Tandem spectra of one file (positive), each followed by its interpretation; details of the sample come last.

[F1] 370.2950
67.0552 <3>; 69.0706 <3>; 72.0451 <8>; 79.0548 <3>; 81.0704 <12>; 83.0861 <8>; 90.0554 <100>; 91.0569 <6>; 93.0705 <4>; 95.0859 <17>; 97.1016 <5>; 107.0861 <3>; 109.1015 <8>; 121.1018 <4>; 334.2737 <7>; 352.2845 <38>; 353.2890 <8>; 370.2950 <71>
Fragment formulas: 352.2845 C21H38NO3+, 95.0859 C7H11+, 90.0554 C3H8NO2+, 81.0704 C6H9+. Composition C21H40NO4+; not identified further. Elutes at 10.6 min.

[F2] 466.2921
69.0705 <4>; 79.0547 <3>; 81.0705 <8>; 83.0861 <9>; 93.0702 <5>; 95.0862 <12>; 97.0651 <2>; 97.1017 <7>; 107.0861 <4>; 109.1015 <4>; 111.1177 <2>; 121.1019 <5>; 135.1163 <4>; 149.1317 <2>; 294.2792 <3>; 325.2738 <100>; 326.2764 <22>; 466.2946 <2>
Assigned ions: 325.2738 C20H37O3+, 95.0862 C7H11+, 83.0861 C6H11+. LPE 17:1, C22H44NO7P, [M+H]+; lysophosphatidylethanolamine by its class-specific fragments. Elutes at 11.2 min.

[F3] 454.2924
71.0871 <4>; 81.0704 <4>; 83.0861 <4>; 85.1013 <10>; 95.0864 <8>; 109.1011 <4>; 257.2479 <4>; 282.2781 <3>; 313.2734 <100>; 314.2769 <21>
Assigned ions: 313.2734 C19H37O3+, 85.1013 C6H13+. Level 3: LPE 16:0 | C21H44NO7P | [M+H]+. Elutes at 11.4 min.

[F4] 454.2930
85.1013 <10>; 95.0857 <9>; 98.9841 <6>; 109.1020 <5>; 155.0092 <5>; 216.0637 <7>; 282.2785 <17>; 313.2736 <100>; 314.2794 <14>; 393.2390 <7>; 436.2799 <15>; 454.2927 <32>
Peaks explained: 313.2736 C19H37O3+, 282.2785 C18H36NO+, 95.0857 C7H11+, 85.1013 C6H13+. lysophosphatidylethanolamine; LPE 16:0; C21H44NO7P; [M+H]+. The spectrum gives chain length, not branching or attachment site. Elutes at 11.6 min.

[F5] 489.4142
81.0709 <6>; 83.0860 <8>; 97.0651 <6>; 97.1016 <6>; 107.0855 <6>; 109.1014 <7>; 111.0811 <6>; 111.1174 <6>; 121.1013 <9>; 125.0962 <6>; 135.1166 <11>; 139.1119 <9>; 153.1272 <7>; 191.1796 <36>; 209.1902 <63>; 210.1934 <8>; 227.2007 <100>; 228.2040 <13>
Fragments: 227.2007 C14H27O2+, 209.1902 C14H25O+, 191.1796 C14H23+, 139.1119 C9H15O+, 135.1166 C10H15+, 121.1013 C9H13+. Composition C28H57O6+; not identified further. Elutes at 11.7 min.

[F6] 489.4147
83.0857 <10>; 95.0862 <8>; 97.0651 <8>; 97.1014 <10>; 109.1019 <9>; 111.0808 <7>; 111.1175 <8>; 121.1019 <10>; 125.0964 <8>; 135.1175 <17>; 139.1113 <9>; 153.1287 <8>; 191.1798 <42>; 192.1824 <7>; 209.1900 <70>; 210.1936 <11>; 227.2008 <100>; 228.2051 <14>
Composition C28H57O6+; not identified further. Likely class: Fatty Acyls. Elutes at 11.7 min.

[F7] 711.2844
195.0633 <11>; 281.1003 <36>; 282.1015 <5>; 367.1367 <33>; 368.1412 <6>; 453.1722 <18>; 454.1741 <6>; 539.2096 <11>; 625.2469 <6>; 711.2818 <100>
Composition C32H48NaO16+; not identified further. Elutes at 11.8 min.

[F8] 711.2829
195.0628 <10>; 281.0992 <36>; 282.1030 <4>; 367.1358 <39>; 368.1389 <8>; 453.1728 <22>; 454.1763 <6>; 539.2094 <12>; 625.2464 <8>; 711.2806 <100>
Peaks explained: 453.1728 C20H30NaO10+, 281.0992 C12H18NaO6+. Composition C32H48NaO16+; not identified further. Elutes at 11.9 min.

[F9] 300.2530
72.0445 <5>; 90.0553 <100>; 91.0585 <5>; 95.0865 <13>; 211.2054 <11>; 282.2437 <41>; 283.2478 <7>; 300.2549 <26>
Fragment formulas: 282.2437 C17H32NO2+, 211.2054 C14H27O+, 95.0865 C7H11+, 90.0553 C3H8NO2+, 72.0445 C3H6NO+. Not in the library, but it fragments like Thr-C14:0 (CCCCCCCCCCCCCC(=O)NC(C(=O)O)C(C)O) offset by -30.0106 = -CH2O. That gives C17H33NO3 ([M+H]+). The link is tentative. Elutes at 12.2 min.

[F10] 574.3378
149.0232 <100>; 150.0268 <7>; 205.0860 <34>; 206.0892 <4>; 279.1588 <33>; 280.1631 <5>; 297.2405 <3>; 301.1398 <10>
Not annotated. Elutes at 12.6 min.

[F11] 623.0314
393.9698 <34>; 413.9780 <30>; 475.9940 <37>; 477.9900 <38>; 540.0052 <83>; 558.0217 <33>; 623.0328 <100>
No confident match or formula. Elutes at 13.6 min.

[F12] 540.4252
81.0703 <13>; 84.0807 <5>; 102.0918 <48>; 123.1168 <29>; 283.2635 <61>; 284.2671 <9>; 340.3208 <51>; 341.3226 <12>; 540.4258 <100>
Assigned ions: 340.3208 C21H42NO2+, 283.2635 C18H35O2+, 102.0918 C5H12NO+. C31H58NO6+; most likely C31H57NO6 as [M+H]+. No structure assigned. Elutes at 14.0 min.
Possible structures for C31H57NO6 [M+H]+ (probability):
CCCCCCCCCCCCCCCC(=O)OCCN1C(C)(C)CC(OC(=O)CCC(=O)O)CC1(C)C (in silico): 23%
other: 77%

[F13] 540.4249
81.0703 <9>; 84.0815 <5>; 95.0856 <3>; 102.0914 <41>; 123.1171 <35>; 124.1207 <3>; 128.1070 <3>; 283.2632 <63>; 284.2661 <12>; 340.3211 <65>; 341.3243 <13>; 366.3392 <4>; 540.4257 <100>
C31H58NO6+; most likely C31H57NO6 as [M+H]+. No structure assigned. Likely class: Fatty Acyls. Elutes at 14.1 min.
Possible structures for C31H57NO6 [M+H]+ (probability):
CCCCCCCCCCCCCCCC(=O)OCCN1C(C)(C)CC(OC(=O)CCC(=O)O)CC1(C)C (in silico): 23%
other: 77%

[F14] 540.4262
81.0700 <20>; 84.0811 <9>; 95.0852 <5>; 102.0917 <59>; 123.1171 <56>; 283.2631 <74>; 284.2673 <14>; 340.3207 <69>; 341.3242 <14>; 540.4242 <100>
Assigned ions: 340.3207 C21H42NO2+, 283.2631 C18H35O2+, 102.0917 C5H12NO+. C31H58NO6+; most likely C31H57NO6 as [M+H]+. No structure assigned. Likely class: Fatty Acyls. Elutes at 14.3 min.
Possible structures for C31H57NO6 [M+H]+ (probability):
CCCCCCCCCCCCCCCC(=O)OCCN1C(C)(C)CC(OC(=O)CCC(=O)O)CC1(C)C (in silico): 23%
other: 77%

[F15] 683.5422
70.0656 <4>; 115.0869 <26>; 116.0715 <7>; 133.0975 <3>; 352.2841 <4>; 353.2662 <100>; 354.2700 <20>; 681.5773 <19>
Composition C38H76NaO8+; not identified further. Elutes at 14.4 min.

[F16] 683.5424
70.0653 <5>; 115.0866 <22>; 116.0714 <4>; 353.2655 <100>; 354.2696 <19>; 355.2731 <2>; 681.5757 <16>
Composition C38H76NaO8+; not identified further. Elutes at 14.4 min.

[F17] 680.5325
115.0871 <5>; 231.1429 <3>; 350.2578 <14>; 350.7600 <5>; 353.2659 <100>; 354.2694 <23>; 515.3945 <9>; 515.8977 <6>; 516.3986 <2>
No annotation. Elutes at 14.7 min.

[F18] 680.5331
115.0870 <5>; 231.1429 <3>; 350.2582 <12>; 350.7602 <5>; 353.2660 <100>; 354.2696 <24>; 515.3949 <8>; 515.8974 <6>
Unknown. Elutes at 14.7 min.

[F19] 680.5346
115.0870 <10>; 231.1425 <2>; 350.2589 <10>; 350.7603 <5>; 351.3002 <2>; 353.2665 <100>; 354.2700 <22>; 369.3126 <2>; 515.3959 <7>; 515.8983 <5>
No confident match or formula. Elutes at 14.7 min.

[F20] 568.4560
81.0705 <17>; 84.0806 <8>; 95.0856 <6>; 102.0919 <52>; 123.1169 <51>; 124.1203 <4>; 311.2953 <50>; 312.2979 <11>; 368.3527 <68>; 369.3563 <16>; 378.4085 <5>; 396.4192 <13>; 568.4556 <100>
Main product ions: 368.3527 C23H46NO2+, 123.1169 C9H15+, 102.0919 C5H12NO+. C33H62NO6+; most likely C33H61NO6 as [M+H]+. No structure assigned. Likely class: Fatty Acyls. Elutes at 15.5 min.
Possible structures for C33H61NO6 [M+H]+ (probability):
CCCCCCCCCCCCCCCCCC(=O)OCCN1C(C)(C)CC(OC(=O)CCC(=O)O)CC1(C)C (in silico): 22%
other: 78%

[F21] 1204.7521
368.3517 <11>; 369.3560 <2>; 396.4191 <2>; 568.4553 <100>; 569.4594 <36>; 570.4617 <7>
Unknown. Elutes at 15.6 min.

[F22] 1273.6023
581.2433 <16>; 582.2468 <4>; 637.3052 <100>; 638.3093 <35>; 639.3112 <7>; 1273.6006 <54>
Unknown. Elutes at 15.7 min.

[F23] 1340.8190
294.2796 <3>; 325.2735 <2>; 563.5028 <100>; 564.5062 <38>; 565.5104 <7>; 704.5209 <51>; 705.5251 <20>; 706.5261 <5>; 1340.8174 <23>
Unknown. Elutes at 15.7 min.

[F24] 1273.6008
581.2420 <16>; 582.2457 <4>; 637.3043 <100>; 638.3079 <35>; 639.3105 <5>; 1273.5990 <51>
No annotation. Elutes at 15.7 min.

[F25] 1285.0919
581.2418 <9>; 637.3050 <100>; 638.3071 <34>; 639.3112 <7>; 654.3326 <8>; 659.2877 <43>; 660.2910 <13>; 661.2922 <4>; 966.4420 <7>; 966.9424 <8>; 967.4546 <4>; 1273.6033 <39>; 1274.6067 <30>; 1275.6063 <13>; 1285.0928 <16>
Unknown. Elutes at 15.7 min.

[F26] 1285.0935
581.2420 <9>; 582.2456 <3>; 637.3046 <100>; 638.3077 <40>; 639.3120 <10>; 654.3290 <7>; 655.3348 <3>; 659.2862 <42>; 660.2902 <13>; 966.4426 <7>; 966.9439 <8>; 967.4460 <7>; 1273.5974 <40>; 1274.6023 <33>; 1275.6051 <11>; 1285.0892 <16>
Unassigned. Elutes at 15.7 min.

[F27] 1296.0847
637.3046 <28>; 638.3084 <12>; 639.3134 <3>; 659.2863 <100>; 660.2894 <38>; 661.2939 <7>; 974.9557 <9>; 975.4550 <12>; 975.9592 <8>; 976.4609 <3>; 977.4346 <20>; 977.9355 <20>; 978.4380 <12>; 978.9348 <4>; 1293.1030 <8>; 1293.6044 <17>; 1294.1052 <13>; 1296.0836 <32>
No annotation. Elutes at 15.7 min.

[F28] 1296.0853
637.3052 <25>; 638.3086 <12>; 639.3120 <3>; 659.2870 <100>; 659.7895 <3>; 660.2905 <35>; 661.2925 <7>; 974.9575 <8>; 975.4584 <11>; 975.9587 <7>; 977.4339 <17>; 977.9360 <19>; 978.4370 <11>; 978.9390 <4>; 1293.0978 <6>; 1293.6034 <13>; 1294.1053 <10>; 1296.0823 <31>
Not annotated. Elutes at 15.7 min.

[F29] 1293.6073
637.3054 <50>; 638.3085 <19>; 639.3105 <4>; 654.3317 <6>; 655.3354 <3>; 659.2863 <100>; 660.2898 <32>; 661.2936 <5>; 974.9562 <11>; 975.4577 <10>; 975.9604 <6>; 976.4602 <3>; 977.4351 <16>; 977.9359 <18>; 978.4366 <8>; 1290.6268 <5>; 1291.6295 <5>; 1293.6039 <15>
Not annotated. Elutes at 15.7 min.

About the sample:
Sample origin: Burkholderia cenocepacia
Mass spectrometer: impact II
Method: positive mode, impact II
Extract: ethyl acetate
Medium: M9 minimal medium
Strain: J2315
Study: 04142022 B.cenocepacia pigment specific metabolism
